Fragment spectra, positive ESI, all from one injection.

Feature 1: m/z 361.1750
>25%: m/z 321.1826, 361.1756 [precursor]
5-25%: m/z 343.1649 [C19H23N2O4+ (loss of H2O)]
<5%: m/z 62.9822, 137.0596 [C8H9O2+], 327.9639, 334.2350
ID: Formula only (level 4): C19H24N2O5, [M+H]+. Observed at 5.9 min.

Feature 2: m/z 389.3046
>25%: m/z 81.0700 [C6H9+], 95.0857 [C7H11+], 107.0857 [C8H11+], 109.1013 [C8H13+], 121.1014 [C9H13+], 133.1011 [C10H13+], 135.1170 [C10H15+], 147.1170 [C11H15+], 149.1325 [C11H17+], 161.1328 [C12H17+], 175.1485 [C13H19+], 339.2685 [C24H35O+ (loss of CH6O2)], 371.2957 [C25H39O2+ (loss of H2O)]
5-25%: m/z 93.0702 [C7H9+], 115.0757 [C6H11O2+], 119.0854 [C9H11+], 189.1636 [C14H21+], 235.1698 [C15H23O2+ (loss of C10H18O)]
ID: Ion formula C25H41O3+; adduct and structure open. Class: Steroids and steroid derivatives. Observed at 6.0 min.
Structure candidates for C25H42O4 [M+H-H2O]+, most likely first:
  Methyl Deoxycholate, COC(=O)CCC(C)C1CCC2C3CCC4CC(O)CCC4(C)C3CC(O)C12C: 0.23
  COC1CCC2(C)C(CCC3C2CC(O)C2(C)C(C(C)CCC(=O)O)CCC32)C1: 0.03
  none of these: 0.74

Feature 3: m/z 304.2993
>25%: m/z 91.0543 [C7H7+], 212.2374 [C14H30N+ (loss of C7H8)], 304.2997 [precursor]
5-25%: m/z 58.0656 [C3H8N+]
ID: Ion formula C21H38N+; adduct and structure open. Class: Benzene and substituted derivatives. Observed at 6.2 min.

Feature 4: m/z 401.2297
>25%: m/z 149.0960 [C10H13O+], 401.2299 [precursor]
5-25%: m/z 382.3179, 383.3282
<5%: m/z 62.0549, 69.0702 [C5H9+], 78.0273, 81.0698 [C6H9+], 95.0857 [C7H11+], 109.1015 [C8H13+], 133.1015 [C10H13+], 145.1027, 189.1260 [C11H18NaO+]
ID: C22H34NaO5+; most likely C22H34O5 as [M+Na]+. No structure assigned. Observed at 6.4 min.
Structure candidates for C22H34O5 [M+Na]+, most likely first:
  1,9-dideoxyforskolin, C=CC1(C)CC(=O)C2C3(C)CCCC(C)(C)C3C(O)C(OC(C)=O)C2(C)O1: 0.11
  none of these: 0.89

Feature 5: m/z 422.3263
>25%: m/z 337.2527 [C24H33O+ (loss of CH11NO3)], 355.2635 [C24H35O2+ (loss of CH9NO2)], 369.2800 [C25H37O2+ (loss of 2 H2O + NH3)], 387.2898 [C25H39O3+ (loss of H2O + NH3)]
5-25%: m/z 90.9768, 95.0856 [C7H11+], 107.0860 [C8H11+], 109.1013 [C8H13+], 121.1012 [C9H13+], 135.1169 [C10H15+], 161.1325 [C12H17+], 167.1067 [C10H15O2+], 173.0968 [C12H13O+], 173.1322 [C13H17+], 213.1642 [C16H21+], 227.1802 [C17H23+ (loss of C8H21NO4)], 356.2666, 388.2955
ID: C25H44NO4+; most likely C25H40O4 as [M+NH4]+. No structure assigned. Class: Steroids and steroid derivatives. Observed at 6.8 min.
Structure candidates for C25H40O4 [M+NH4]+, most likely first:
  COC(=O)CCC(C)C1CCC2C3CCC4CC(=O)CCC4(C)C3CC(O)C12C: 0.23
  COC(=O)CCC(C)C1CCC2C3CCC4CC(O)CCC4(C)C3C3OC3C12C: 0.07
  COC(=O)CCC(C)C1CCC2C3CCC4CC(O)CCC4(C)C34OC4CC12C: 0.05
  7b-Hydroxy-3-oxo-5b-cholan-24-oate, COC(=O)CCC(C)C1CCC2C3C(O)CC4CC(=O)CCC4(C)C3CCC12C: 0.05
  none of these: 0.60

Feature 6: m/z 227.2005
>25%: m/z 55.0547 [C4H7+ (loss of C10H20O2)], 57.0704 [C4H9+ (loss of C10H18O2)], 69.0703 [C5H9+ (loss of C9H18O2)], 71.0859 [C5H11+ (loss of C9H16O2)], 81.0701 [C6H9+ (loss of C8H18O2)], 83.0857 [C6H11+ (loss of C8H16O2)], 93.0704 [C7H9+ (loss of C7H18O2)], 95.0854 [C7H11+ (loss of C7H16O2)], 97.0650 [C6H9O+ (loss of C8H18O)], 97.1014 [C7H13+ (loss of C7H14O2)], 107.0856 [C8H11+ (loss of C6H16O2)], 109.1014 [C8H13+ (loss of C6H14O2)], 121.1012 [C9H13+ (loss of C5H14O2)], 125.0962 [C8H13O+ (loss of C6H14O)], 135.1167, 149.1326 [C11H17+ (loss of C3H10O2)], 167.1429 [C11H19O+ (loss of C3H8O)], 191.1793 [C14H23+ (loss of 2 H2O)]
ID: Ion formula C14H27O2+; adduct and structure open. Observed at 7.0 min.

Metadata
Organism or sample type: Rattus norvegicus
Instrument: Q Exactive
Study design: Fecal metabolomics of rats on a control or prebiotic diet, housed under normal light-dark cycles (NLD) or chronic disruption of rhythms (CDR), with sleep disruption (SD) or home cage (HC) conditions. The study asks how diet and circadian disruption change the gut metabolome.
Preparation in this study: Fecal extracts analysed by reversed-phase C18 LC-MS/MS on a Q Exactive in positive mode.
This injection: material: feces; treatment: control diet; setting: chronic disruption of rhythms
Dataset: ONR Primary - Rat - fecal
Accession: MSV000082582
